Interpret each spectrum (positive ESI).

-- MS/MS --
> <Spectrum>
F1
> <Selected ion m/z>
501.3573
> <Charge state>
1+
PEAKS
79.054 72 "C6H7+"
81.070 70 "C6H9+"
83.086 18 "C6H11+"
91.054 37 "C7H7+"
93.070 90 "C7H9+"
95.086 32 "C7H11+"
105.070 23 "C8H9+"
107.086 35 "C8H11+"
117.070 14 "C9H9+"
119.086 19 "C9H11+"
121.101 56 "C9H13+"
131.086 23 "C10H11+"
133.101 20 "C10H13+"
135.117 13 "C10H15+"
145.101 13 "C11H13+"
149.133 28 "C11H17+"
159.117 22 "C12H15+"
501.358 100 "precursor"
Annotation: Ion formula C31H49O5+; adduct and structure open. (p = 0.91). Retention 13.4 min.

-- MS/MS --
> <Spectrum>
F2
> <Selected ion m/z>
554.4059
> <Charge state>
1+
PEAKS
79.054 7 "C6H7+"
81.070 9 "C6H9+"
83.086 31 "C6H11+"
85.101 6 "C6H13+"
93.070 23 "C7H9+"
95.086 27 "C7H11+"
97.101 22 "C7H13+"
107.085 26 "C8H11+"
111.117 6 "C8H15+"
121.101 17 "C9H13+"
133.102 5 "C10H13+"
135.117 32 "C10H15+"
145.101 16 "C11H13+"
163.112 52 "C11H15O+"
227.128 62 "C12H19O4+"
283.154 31 "C15H23O5+"
311.257 100 "C19H35O3+"
519.367 96 "C31H51O6+"
Annotation: Likely formula C31H52O7 ([M+NH4]+, ion C31H56NO7+). Class: Glycerolipids. (p = 0.94). Retention 14.4 min.

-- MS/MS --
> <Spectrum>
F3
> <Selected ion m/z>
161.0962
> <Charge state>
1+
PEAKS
91.054 3 "C7H7+"
100.076 4
105.070 25 "C8H9+"
107.049 1
115.054 1
117.070 1
119.049 1
119.086 7 "C9H11+"
121.065 9 "C8H9O+"
128.062 3
131.049 1 "C9H7O+"
131.086 2 "C10H11+"
133.065 3 "C9H9O+"
133.101 24 "C10H13+"
143.086 3 "C11H11+"
145.065 2 "C10H9O+"
146.073 18 "C10H10O+•"
161.096 100 "precursor"
Annotation: Ion formula C11H13O+; adduct and structure open. (p = 1.00). Retention 14.2 min.

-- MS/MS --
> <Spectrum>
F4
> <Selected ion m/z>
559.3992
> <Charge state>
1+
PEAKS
79.054 77 "C6H7+"
81.070 66 "C6H9+"
91.054 56 "C7H7+"
93.070 100 "C7H9+"
95.049 23 "C6H7O+"
95.086 56 "C7H11+"
105.070 50 "C8H9+"
107.086 38 "C8H11+"
119.086 39 "C9H11+"
121.101 23 "C9H13+"
133.101 24 "C10H13+"
147.117 55 "C11H15+"
161.133 23 "C12H17+"
171.117 40 "C13H15+"
207.138 25 "C13H19O2+"
281.174 50 "C16H25O4+"
335.258 51 "C21H35O3+"
541.389 65 "C34H53O5+"
Annotation: Best ion formula, uncertain: C34H55O6+. (p = 0.81). Retention 13.8 min.

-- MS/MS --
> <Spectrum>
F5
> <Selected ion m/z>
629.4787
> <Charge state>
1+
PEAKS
71.086 46 "C5H11+"
79.054 55 "C6H7+"
81.070 100 "C6H9+"
91.054 44 "C7H7+"
93.070 85 "C7H9+"
95.086 80 "C7H11+"
105.070 50 "C8H9+"
107.085 65 "C8H11+"
119.086 48 "C9H11+"
121.101 43 "C9H13+"
131.086 34 "C10H11+"
133.101 37 "C10H13+"
135.116 47 "C10H15+"
179.143 63 "C12H19O+"
277.215 71
335.258 64 "C21H35O3+"
351.253 57 "C21H35O4+"
611.468 86 "C39H63O5+"
Annotation: Ion formula C39H65O6+; adduct and structure open. Class: Glycerolipids. (p = 0.99). Retention 14.5 min.

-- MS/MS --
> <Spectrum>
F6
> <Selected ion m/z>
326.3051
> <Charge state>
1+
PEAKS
71.105 5
79.054 8 "C6H7+"
81.070 27 "C6H9+"
83.086 9 "C6H11+"
85.101 8 "C6H13+"
93.070 7 "C7H9+"
95.086 23 "C7H11+"
97.102 11 "C7H13+"
102.018 6
107.085 9 "C8H11+"
109.101 10 "C8H13+"
121.101 14 "C9H13+"
123.081 6 "C8H11O+"
135.117 21 "C10H15+"
280.237 6
309.279 29 "C20H37O2+"
326.305 100 "precursor"
Annotation: Ion formula C20H40NO2+; adduct and structure open. Class: Organonitrogen compounds. (p = 1.00). Retention 13.9 min.

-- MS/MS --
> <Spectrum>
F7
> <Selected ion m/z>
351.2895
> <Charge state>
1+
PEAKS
71.086 13 "C5H11+"
79.054 16 "C6H7+"
81.070 26 "C6H9+"
83.086 8 "C6H11+"
91.054 7 "C7H7+"
93.070 25 "C7H9+"
95.086 18 "C7H11+"
99.081 14 "C6H11O+"
107.086 26 "C8H11+"
109.101 14 "C8H13+"
121.101 24 "C9H13+"
123.080 7 "C8H11O+"
123.117 8 "C9H15+"
133.101 9 "C10H13+"
135.117 13 "C10H15+"
147.117 7 "C11H15+"
207.174 100 "C14H23O+"
305.247 18 "C20H33O2+"
Annotation: Ion formula C22H39O3+; adduct and structure open. (p = 0.92). Retention 14.3 min.

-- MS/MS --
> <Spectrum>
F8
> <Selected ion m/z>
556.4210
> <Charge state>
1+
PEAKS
71.086 17 "C5H11+"
79.054 7 "C6H7+"
81.070 22 "C6H9+"
83.086 9 "C6H11+"
85.101 8 "C6H13+"
93.070 24 "C7H9+"
95.086 38 "C7H11+"
107.086 22 "C8H11+"
109.101 8 "C8H13+"
121.101 14 "C9H13+"
135.117 38 "C10H15+"
145.102 28 "C11H13+"
163.112 66 "C11H15O+"
181.122 7 "C11H17O2+"
227.128 72 "C12H19O4+"
283.154 58 "C15H23O5+"
313.273 100 "C19H37O3+"
521.383 52 "C31H53O6+"
Annotation: Likely formula C31H54O7 ([M+NH4]+, ion C31H58NO7+). Class: Glycerolipids. (p = 0.98). Retention 14.7 min.

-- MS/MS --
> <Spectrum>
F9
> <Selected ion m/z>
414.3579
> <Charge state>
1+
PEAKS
71.086 6 "C5H11+"
81.070 6 "C6H9+"
83.086 21 "C6H11+"
85.101 3
93.070 2
95.085 4 "C7H11+"
97.101 20 "C7H13+"
102.055 13 "C4H8NO2+"
104.071 100 "C4H10NO2+"
107.085 2
109.101 5 "C8H13+"
111.117 11 "C8H15+"
119.086 2
121.101 2
123.080 2
125.133 2
293.283 8 "C20H37O+"
396.347 15 "C24H46NO3+"
Annotation: Ion formula C24H48NO4+; adduct and structure open. Class: Carboxylic acids and derivatives. (p = 1.00). Retention 13.9 min.

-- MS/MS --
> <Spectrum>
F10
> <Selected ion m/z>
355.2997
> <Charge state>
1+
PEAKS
81.070 41 "C6H9+"
93.070 20 "C7H9+"
95.049 33 "C6H7O+"
95.086 43 "C7H11+"
105.070 20 "C8H9+"
107.086 26 "C8H11+"
109.101 33 "C8H13+"
119.086 22 "C9H11+"
121.101 22 "C9H13+"
123.117 19 "C9H15+"
133.101 18 "C10H13+"
135.117 19 "C10H15+"
145.101 18 "C11H13+"
147.117 17 "C11H15+"
149.133 17 "C11H17+"
159.117 18 "C12H15+"
337.289 29 "C25H37+"
355.300 100 "precursor"
Annotation: Ion formula C25H39O+; adduct and structure open. (p = 0.99). Retention 13.4 min.

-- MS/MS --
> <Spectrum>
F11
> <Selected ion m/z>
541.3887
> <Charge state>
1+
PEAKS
79.054 92 "C6H7+"
81.070 66 "C6H9+"
91.054 65 "C7H7+"
93.070 100 "C7H9+"
95.049 27 "C6H7O+"
95.086 53 "C7H11+"
105.070 51 "C8H9+"
107.086 38 "C8H11+"
119.085 35 "C9H11+"
121.101 26 "C9H13+"
129.070 19 "C10H9+"
131.086 17 "C10H11+"
133.101 22 "C10H13+"
145.101 20 "C11H13+"
147.117 44 "C11H15+"
171.117 31 "C13H15+"
207.138 24 "C13H19O2+"
541.389 78 "precursor"
Annotation: Ion formula C34H53O5+; adduct and structure open. (p = 0.98). Retention 13.8 min.

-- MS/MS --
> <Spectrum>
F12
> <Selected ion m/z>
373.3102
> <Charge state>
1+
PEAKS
81.070 76 "C6H9+"
83.086 19 "C6H11+"
93.070 33 "C7H9+"
95.049 65 "C6H7O+"
95.086 100 "C7H11+"
99.044 21 "C5H7O2+"
105.070 23 "C8H9+"
107.086 39 "C8H11+"
109.101 78 "C8H13+"
119.086 24 "C9H11+"
121.101 42 "C9H13+"
123.117 37 "C9H15+"
135.117 29 "C10H15+"
149.133 35 "C11H17+"
163.148 20 "C12H19+"
177.164 19 "C13H21+"
355.300 27 "C25H39O+"
373.311 70 "precursor"
Annotation: Ion formula C25H41O2+; adduct and structure open. Class: Prenol lipids. (p = 0.99). Retention 13.4 min.

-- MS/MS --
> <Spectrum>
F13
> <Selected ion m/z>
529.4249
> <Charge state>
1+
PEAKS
79.054 14 "C6H7+"
81.070 33 "C6H9+"
91.054 16 "C7H7+"
93.070 23 "C7H9+"
95.086 30 "C7H11+"
105.070 25 "C8H9+"
107.086 17 "C8H11+"
109.101 14 "C8H13+"
119.086 26 "C9H11+"
131.086 25 "C10H11+"
133.101 21 "C10H13+"
145.101 24 "C11H13+"
147.117 15 "C11H15+"
159.117 21 "C12H15+"
173.133 16 "C13H17+"
437.342 24
483.384 26 "C32H51O3+"
529.428 100 "precursor"
Annotation: Ion formula C34H57O4+; adduct and structure open. (p = 0.92). Retention 13.2 min.

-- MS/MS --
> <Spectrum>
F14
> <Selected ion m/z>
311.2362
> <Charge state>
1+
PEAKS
81.070 45 "C6H9+"
91.054 30 "C7H7+"
93.070 100 "C7H9+"
95.049 64 "C6H7O+"
95.086 81 "C7H11+"
97.065 33 "C6H9O+"
105.070 57 "C8H9+"
107.086 46 "C8H11+"
109.101 38 "C8H13+"
119.086 65 "C9H11+"
121.065 27 "C8H9O+"
121.101 53 "C9H13+"
123.080 24 "C8H11O+"
133.101 33 "C10H13+"
145.101 46 "C11H13+"
157.101 30 "C12H13+"
159.117 57 "C12H15+"
311.235 42 "precursor"
Annotation: Ion formula C22H31O+; adduct and structure open. (p = 0.99). Retention 14.5 min.

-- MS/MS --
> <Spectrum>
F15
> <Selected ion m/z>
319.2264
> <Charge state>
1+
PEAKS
79.054 48 "C6H7+"
81.070 52 "C6H9+"
91.054 34 "C7H7+"
93.070 55 "C7H9+"
95.086 22 "C7H11+"
105.070 27 "C8H9+"
107.049 57 "C7H7O+"
107.086 55 "C8H11+"
117.070 40 "C9H9+"
121.101 51 "C9H13+"
131.086 77 "C10H11+"
133.065 98 "C9H9O+"
135.081 25 "C9H11O+"
149.096 88 "C10H13O+"
159.081 43 "C11H11O+"
177.091 100 "C11H13O2+"
273.185 39 "C18H25O2+"
319.227 61 "precursor"
Annotation: Ion formula C20H31O3+; adduct and structure open. (p = 1.00). Retention 13.2 min.

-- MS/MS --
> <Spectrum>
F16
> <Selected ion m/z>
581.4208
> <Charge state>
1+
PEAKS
79.054 89 "C6H7+"
81.070 67 "C6H9+"
91.054 79 "C7H7+"
93.070 100 "C7H9+"
95.085 46 "C7H11+"
105.070 80 "C8H9+"
107.085 40 "C8H11+"
117.070 22 "C9H9+"
119.086 61 "C9H11+"
121.101 48 "C9H13+"
131.086 42 "C10H11+"
133.101 56 "C10H13+"
145.101 32 "C11H13+"
147.117 25 "C11H15+"
159.117 22 "C12H15+"
219.174 83 "C15H23O+"
275.200 88 "C18H27O2+"
581.423 69 "precursor"
Annotation: Formula only (level 4): ion C37H57O5+; adduct uncertain. Retention 14.0 min.

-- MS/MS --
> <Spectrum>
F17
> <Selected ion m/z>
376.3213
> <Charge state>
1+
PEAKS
71.086 2 "C5H11+"
81.070 1 "C6H9+"
85.101 1 "C6H13+"
91.054 2
93.070 5 "C7H9+"
95.049 1
95.086 2 "C7H11+"
103.054 2
121.065 100 "C8H9O+"
138.091 29 "C8H12NO+"
376.322 18 "precursor"
Annotation: [M+H]+ of C24H41NO2; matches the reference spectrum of CCCCCCCCCCCCCCCC(=O)NCCc1ccc(O)cc1. The spectrum does not place double bonds or branches. Retention 14.2 min.

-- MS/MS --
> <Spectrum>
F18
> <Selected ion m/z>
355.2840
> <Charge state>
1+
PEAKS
79.054 26 "C6H7+"
81.070 100 "C6H9+"
83.086 31 "C6H11+"
93.070 28 "C7H9+"
95.086 90 "C7H11+"
97.101 28 "C7H13+"
105.070 27 "C8H9+"
107.086 40 "C8H11+"
109.101 66 "C8H13+"
119.086 25 "C9H11+"
121.101 43 "C9H13+"
123.117 29 "C9H15+"
133.101 28 "C10H13+"
149.133 28 "C11H17+"
245.227 54 "C18H29+"
263.237 54 "C18H31O+"
337.273 29 "C21H37O3+"
355.281 63 "precursor"
Annotation: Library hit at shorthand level: MG 18:2 | C21H38O4 | [M+H]+. Double-bond position and branching are not determined. Retention 13.5 min.

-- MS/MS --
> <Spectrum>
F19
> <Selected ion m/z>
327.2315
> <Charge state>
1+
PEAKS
71.049 23 "C4H7O+"
81.070 24 "C6H9+"
91.054 23 "C7H7+"
93.070 70 "C7H9+"
95.049 57 "C6H7O+"
95.086 87 "C7H11+"
105.070 73 "C8H9+"
107.086 73 "C8H11+"
117.070 32 "C9H9+"
119.085 28 "C9H11+"
121.101 26 "C9H13+"
135.080 55 "C9H11O+"
135.117 25 "C10H15+"
145.101 100 "C11H13+"
163.112 66 "C11H15O+"
191.143 34 "C13H19O+"
205.159 49 "C14H21O+"
327.231 96 "precursor"
Annotation: Likely formula C22H30O2 ([M+H]+, ion C22H31O2+). (p = 0.76). Retention 13.6 min.

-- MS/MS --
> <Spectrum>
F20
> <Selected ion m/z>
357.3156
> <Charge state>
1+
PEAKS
81.070 97 "C6H9+"
93.070 47 "C7H9+"
95.049 90 "C6H7O+"
95.086 96 "C7H11+"
97.065 30 "C6H9O+"
105.070 28 "C8H9+"
107.086 59 "C8H11+"
109.065 27 "C7H9O+"
109.101 100 "C8H13+"
119.085 33 "C9H11+"
121.101 61 "C9H13+"
123.117 45 "C9H15+"
133.101 32 "C10H13+"
135.117 48 "C10H15+"
149.132 28 "C11H17+"
159.117 27 "C12H15+"
339.307 33
357.316 100 "precursor"
Annotation: Ion formula C25H41O+; adduct and structure open. (p = 0.99). Retention 14.2 min.

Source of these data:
Organism: Solanum lycopersicum
Acquired on: Q Exactive
Study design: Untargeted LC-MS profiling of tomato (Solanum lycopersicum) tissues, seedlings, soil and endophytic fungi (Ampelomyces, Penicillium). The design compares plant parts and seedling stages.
Extract: methanol-water (1:1)
Material: Leaves
Method: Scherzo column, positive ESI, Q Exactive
Project: Tomato Endophyte Positive Mode
